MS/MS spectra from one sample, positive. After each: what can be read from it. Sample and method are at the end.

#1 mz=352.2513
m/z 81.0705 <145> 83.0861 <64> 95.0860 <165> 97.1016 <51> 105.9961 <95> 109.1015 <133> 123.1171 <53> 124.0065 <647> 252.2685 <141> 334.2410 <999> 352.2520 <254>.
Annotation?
Likely formula C17H37NO4S ([M+H]+, ion C17H38NO4S+). (p = 0.97). Observed at 9.7 min.
Chance of each structure for C17H37NO4S [M+H]+: Capnine, CC(C)CCCCCCCCCCCC(O)C(N)CS(=O)(=O)O 30%; CCCCCCCCCCCCCCC(O)C(N)CS(=O)(=O)O (in silico) 8%; not listed 62%
Peaks: 81.0705 = C6H9+; 83.0861 = C6H11+; 95.0860 = C7H11+; 97.1016 = C7H13+; 105.9961 = C2H4NO2S+; 109.1015 = C8H13+; 123.1171 = C9H15+; 124.0065 = C2H6NO3S+; 252.2685 = C17H34N+ (loss of H4O4S); 334.2410 = C17H36NO3S+ (loss of H2O); 352.2520 = precursor

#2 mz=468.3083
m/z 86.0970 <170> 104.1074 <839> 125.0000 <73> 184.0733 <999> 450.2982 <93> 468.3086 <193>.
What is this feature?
Fragments are those of a lysophosphatidylcholine. Mass fits LPC 14:0, C22H46NO7P, as [M+H]+. Observed at 9.7 min.
Peaks: 86.0970 = C5H12N+; 104.1074 = C5H14NO+; 125.0000 = C2H6O4P+; 184.0733 = C5H15NO4P+; 450.2982 = C22H45NO6P+ (loss of H2O); 468.3086 = precursor

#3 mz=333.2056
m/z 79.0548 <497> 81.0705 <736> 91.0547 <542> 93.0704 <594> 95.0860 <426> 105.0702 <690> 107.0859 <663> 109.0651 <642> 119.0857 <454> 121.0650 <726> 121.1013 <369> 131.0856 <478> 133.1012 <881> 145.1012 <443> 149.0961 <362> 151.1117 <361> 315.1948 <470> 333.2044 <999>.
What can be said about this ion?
Not annotated. Observed at 9.8 min.

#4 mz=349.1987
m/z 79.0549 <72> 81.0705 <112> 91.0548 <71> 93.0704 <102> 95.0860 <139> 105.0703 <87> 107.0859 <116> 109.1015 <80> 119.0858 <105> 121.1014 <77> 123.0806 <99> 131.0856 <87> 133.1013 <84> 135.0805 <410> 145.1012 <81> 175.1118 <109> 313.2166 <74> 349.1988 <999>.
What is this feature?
Likely formula C18H30O5 ([M+Na]+, ion C18H30NaO5+). Another ion of the same compound would help confirm this. (p = 0.92). Observed at 10.0 min.
Peaks: 79.0549 = C6H7+; 81.0705 = C6H9+; 91.0548 = C7H7+; 93.0704 = C7H9+; 95.0860 = C7H11+; 105.0703 = C8H9+; 107.0859 = C8H11+; 109.1015 = C8H13+; 119.0858 = C9H11+; 123.0806 = C8H11O+; 131.0856 = C10H11+; 135.0805 = C9H11O+; 145.1012 = C11H13+; 175.1118 = C12H15O+; 349.1988 = precursor

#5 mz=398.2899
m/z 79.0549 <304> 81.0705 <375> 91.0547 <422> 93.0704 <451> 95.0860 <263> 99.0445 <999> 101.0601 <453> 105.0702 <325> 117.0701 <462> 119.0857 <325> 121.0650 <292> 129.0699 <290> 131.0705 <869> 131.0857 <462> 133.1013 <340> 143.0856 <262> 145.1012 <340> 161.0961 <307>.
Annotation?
Composition C22H40NO5+; not identified further. (p = 1.00). Observed at 9.9 min.
Peaks: 79.0549 = C6H7+; 81.0705 = C6H9+; 91.0547 = C7H7+; 93.0704 = C7H9+; 95.0860 = C7H11+; 99.0445 = C5H7O2+; 101.0601 = C5H9O2+; 105.0702 = C8H9+; 117.0701 = C9H9+; 119.0857 = C9H11+; 121.0650 = C8H9O+; 129.0699 = C10H9+; 131.0705 = C6H11O3+; 131.0857 = C10H11+; 143.0856 = C11H11+; 145.1012 = C11H13+; 161.0961 = C11H13O+

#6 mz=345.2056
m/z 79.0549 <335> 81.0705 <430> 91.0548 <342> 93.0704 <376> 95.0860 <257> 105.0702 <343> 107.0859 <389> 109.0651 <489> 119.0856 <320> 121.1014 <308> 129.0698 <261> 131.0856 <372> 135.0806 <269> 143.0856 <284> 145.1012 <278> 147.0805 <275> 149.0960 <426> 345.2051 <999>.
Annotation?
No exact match. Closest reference: Plomestane, C#CCC12CCC(=O)C=C1CCC1C3CCC(=O)C3(C)CCC12 ([M+H]+ 311.2006), shifted by +34.0055 (+H2O2). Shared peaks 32, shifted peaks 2. That gives C21H28O4 ([M+H]+). The scaffold is a hypothesis. Observed at 9.8 min.
Peaks: 79.0549 = C6H7+; 81.0705 = C6H9+; 91.0548 = C7H7+; 93.0704 = C7H9+; 95.0860 = C7H11+; 105.0702 = C8H9+; 107.0859 = C8H11+; 109.0651 = C7H9O+; 119.0856 = C9H11+; 129.0698 = C10H9+; 131.0856 = C10H11+; 143.0856 = C11H11+; 145.1012 = C11H13+; 147.0805 = C10H11O+; 149.0960 = C10H13O+; 345.2051 = precursor

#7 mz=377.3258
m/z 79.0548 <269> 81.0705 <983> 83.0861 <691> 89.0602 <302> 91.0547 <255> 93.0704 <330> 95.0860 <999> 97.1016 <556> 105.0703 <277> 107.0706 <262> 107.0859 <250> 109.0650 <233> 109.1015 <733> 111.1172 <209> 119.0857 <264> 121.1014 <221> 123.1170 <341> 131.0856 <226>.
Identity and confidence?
Likely formula C21H44O5 ([M+H]+, ion C21H45O5+). (p = 0.82). Observed at 9.9 min.
Peaks: 79.0548 = C6H7+; 81.0705 = C6H9+; 83.0861 = C6H11+; 91.0547 = C7H7+; 93.0704 = C7H9+; 95.0860 = C7H11+; 97.1016 = C7H13+; 105.0703 = C8H9+; 107.0706 = C4H11O3+; 107.0859 = C8H11+; 109.0650 = C7H9O+; 109.1015 = C8H13+; 111.1172 = C8H15+; 119.0857 = C9H11+; 123.1170 = C9H15+; 131.0856 = C10H11+

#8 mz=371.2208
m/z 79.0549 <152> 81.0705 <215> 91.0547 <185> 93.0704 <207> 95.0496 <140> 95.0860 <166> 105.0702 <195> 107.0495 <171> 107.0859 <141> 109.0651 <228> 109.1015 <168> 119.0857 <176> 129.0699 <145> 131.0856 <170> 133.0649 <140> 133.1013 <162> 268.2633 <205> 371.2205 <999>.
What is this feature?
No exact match. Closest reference: Bufarenogin, CC12CCC(O)CC1CCC1C2C(=O)C(O)C2(C)C(c3ccc(=O)oc3)CCC12O ([M+H]+ 417.2272), shifted by -46.0055 (-CH2O2). (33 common, 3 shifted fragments) So [M+H]+ of C23H30O4. The formula is firmer than the structure. Observed at 9.9 min.
Peaks: 79.0549 = C6H7+; 81.0705 = C6H9+; 91.0547 = C7H7+; 93.0704 = C7H9+; 95.0496 = C6H7O+; 95.0860 = C7H11+; 105.0702 = C8H9+; 107.0495 = C7H7O+; 107.0859 = C8H11+; 109.0651 = C7H9O+; 109.1015 = C8H13+; 119.0857 = C9H11+; 129.0699 = C10H9+; 131.0856 = C10H11+; 133.0649 = C9H9O+; 371.2205 = precursor

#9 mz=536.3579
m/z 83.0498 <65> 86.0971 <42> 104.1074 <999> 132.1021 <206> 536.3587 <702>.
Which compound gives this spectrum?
Composition C30H50NO7+; not identified further. (p = 0.99). Observed at 9.9 min.
Peaks: 83.0498 = C5H7O+; 86.0971 = C5H12N+; 104.1074 = C5H14NO+; 132.1021 = C6H14NO2+; 536.3587 = precursor

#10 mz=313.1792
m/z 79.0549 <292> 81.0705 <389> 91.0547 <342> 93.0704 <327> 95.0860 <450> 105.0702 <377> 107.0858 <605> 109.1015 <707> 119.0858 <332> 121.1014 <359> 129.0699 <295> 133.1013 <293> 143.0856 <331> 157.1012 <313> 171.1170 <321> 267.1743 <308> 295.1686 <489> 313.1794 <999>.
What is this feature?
Composition C20H25O3+; not identified further. (p = 1.00). Observed at 9.6 min.
Peaks: 79.0549 = C6H7+; 81.0705 = C6H9+; 91.0547 = C7H7+; 93.0704 = C7H9+; 95.0860 = C7H11+; 105.0702 = C8H9+; 107.0858 = C8H11+; 109.1015 = C8H13+; 119.0858 = C9H11+; 129.0699 = C10H9+; 143.0856 = C11H11+; 157.1012 = C12H13+; 171.1170 = C13H15+; 267.1743 = C19H23O+ (loss of CH2O2); 295.1686 = C20H23O2+ (loss of H2O); 313.1794 = precursor

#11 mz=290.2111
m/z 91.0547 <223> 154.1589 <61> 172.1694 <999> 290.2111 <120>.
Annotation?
Likely formula C18H27NO2 ([M+H]+, ion C18H28NO2+). (p = 0.97). Observed at 9.8 min.
Peaks: 91.0547 = C7H7+; 154.1589 = C10H20N+; 172.1694 = C10H22NO+; 290.2111 = precursor

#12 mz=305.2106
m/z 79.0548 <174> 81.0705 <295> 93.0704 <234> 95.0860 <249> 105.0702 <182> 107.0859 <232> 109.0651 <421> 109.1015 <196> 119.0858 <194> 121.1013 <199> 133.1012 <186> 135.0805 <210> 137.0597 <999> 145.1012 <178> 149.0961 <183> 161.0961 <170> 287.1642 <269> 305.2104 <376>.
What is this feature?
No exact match. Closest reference: Norethandrolone, CCC1(O)CCC2C3CCC4=CC(=O)CCC4C3CCC21C ([M+H]+ 303.2319), shifted by +1.9793 (+O -CH2). 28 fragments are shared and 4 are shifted. Ion C19H29O3+, neutral C19H28O3. The link is tentative. Observed at 9.8 min.
Peaks: 79.0548 = C6H7+; 81.0705 = C6H9+; 93.0704 = C7H9+; 95.0860 = C7H11+; 105.0702 = C8H9+; 107.0859 = C8H11+; 109.0651 = C7H9O+; 109.1015 = C8H13+; 119.0858 = C9H11+; 135.0805 = C9H11O+; 137.0597 = C8H9O2+; 145.1012 = C11H13+; 149.0961 = C10H13O+; 161.0961 = C11H13O+; 305.2104 = precursor

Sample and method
Source given for the study: environmental samples
Instrument: Q Exactive
This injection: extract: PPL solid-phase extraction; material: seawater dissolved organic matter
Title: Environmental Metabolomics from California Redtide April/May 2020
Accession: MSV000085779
